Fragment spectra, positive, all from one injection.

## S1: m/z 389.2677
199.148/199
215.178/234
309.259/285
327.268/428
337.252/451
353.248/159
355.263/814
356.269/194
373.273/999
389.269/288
Level 3: related to the [M+H]+ ion of methyl (3alpha)-3-hydroxy-12-oxocholan-24-oate, COC(=O)CCC(C)C1CCC2C3CCC4CC(O)CCC4(C)C3CC(=O)C12C, with -CH4 (-16.0313 Da). Formula C24H36O4, [M+H]+. The link is tentative. Retention 4.8 min.
Annotated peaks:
  389.269: C24H37O4+ (precursor)
  353.248: C24H33O2+ loss of 2 H2O
  327.268: C23H35O+ loss of CH2O3
  215.178: C16H23+ loss of C8H14O4
  199.148: C15H19+ loss of C9H18O4

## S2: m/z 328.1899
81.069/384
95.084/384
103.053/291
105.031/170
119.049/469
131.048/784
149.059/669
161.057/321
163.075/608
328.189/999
The ion is C20H26NO3+. (p = 0.95). Retention 5.6 min.
Annotated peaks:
  328.189: C20H26NO3+ (precursor)
  163.075: C10H11O2+ loss of C10H15NO
  149.059: C9H9O2+ loss of C11H17NO
  131.048: C9H7O+ loss of C11H19NO2
  119.049: C8H7O+
  103.053: C8H7+
  81.069: C6H9+

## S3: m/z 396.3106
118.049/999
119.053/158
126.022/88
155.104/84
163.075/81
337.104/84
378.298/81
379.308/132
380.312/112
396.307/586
The ion is C23H42NO4+. (p = 0.96). Retention 5.7 min.
Annotated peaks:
  396.307: C23H42NO4+ (precursor)
  379.308: C23H41NO3+•
  378.298: C23H40NO3+ loss of H2O
  163.075: C10H11O2+
  118.049: C4H8NO3+

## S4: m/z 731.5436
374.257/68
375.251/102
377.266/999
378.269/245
The ion is C42H76NaO8+. (p = 0.99). Retention 6.8 min.

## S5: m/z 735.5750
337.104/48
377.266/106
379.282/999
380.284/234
The ion is C42H80NaO8+. Class: Glycerolipids. (p = 0.95). Retention 7.2 min.

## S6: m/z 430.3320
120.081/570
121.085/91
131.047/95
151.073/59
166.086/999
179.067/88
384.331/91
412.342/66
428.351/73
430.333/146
The ion is C27H44NO3+. (p = 1.00). Retention 7.6 min.
Annotated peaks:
  430.333: C27H44NO3+ (precursor)
  166.086: C9H12NO2+
  120.081: C8H10N+

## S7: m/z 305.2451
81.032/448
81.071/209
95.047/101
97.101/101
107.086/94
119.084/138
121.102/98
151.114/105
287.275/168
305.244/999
The ion is C18H34NaO2+. This ion alone may not settle the call. (p = 0.98). Retention 7.7 min.
Annotated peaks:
  305.244: C18H34NaO2+ (precursor)
  119.084: C9H11+ loss of C9H23NaO2
  107.086: C8H11+ loss of C10H23NaO2
  97.101: C7H13+
  81.032: C3H6NaO+

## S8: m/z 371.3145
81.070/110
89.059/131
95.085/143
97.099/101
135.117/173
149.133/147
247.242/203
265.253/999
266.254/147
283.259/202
Likely formula C22H42O4 ([M+H]+, ion C22H43O4+). Class: Fatty Acyls. (p = 0.98). Retention 7.8 min.
Structure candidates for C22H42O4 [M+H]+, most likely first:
  12-butanoyloxyoctadecanoic acid, CCCCCCC(CCCCCCCCCCC(=O)O)OC(=O)CCC (9%)
  9-butanoyloxyoctadecanoic acid, CCCCCCCCCC(CCCCCCCC(=O)O)OC(=O)CCC (6%)
  something else (85%)
Annotated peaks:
  265.253: C18H33O+ loss of C4H10O3
  149.133: C11H17+
  95.085: C7H11+
  81.070: C6H9+

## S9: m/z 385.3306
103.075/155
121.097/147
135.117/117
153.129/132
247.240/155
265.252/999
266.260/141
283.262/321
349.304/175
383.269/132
Likely formula C23H44O4 ([M+H]+, ion C23H45O4+). Class: Fatty Acyls. (p = 0.93). Retention 8.0 min.
Structure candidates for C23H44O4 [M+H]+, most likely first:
  9-pentanoyloxyoctadecanoic acid, CCCCCCCCCC(CCCCCCCC(=O)O)OC(=O)CCCC (20%)
  12-pentanoyloxyoctadecanoic acid, CCCCCCC(CCCCCCCCCCC(=O)O)OC(=O)CCCC (8%)
  12-(3-methylbutanoyloxy)octadecanoic acid, CCCCCCC(CCCCCCCCCCC(=O)O)OC(=O)CC(C)C (5%)
  12-(oxan-2-yloxy)octadecanoic acid, CCCCCCC(CCCCCCCCCCC(=O)O)OC1CCCCO1 (4%)
  something else (63%)
Annotated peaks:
  283.262: C18H35O2+ loss of C5H10O2
  265.252: C18H33O+ loss of C5H12O3
  135.117: C10H15+
  103.075: C5H11O2+

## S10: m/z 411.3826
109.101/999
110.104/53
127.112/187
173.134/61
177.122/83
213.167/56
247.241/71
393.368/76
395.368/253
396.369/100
The ion is C26H51O3+. Class: Fatty Acyls. (p = 0.98). Retention 8.4 min.
Annotated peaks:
  127.112: C8H15O+
  109.101: C8H13+

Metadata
Source: Homo sapiens
Instrument: maXis
Material: feces
Title: Danone fermentation study
Accession: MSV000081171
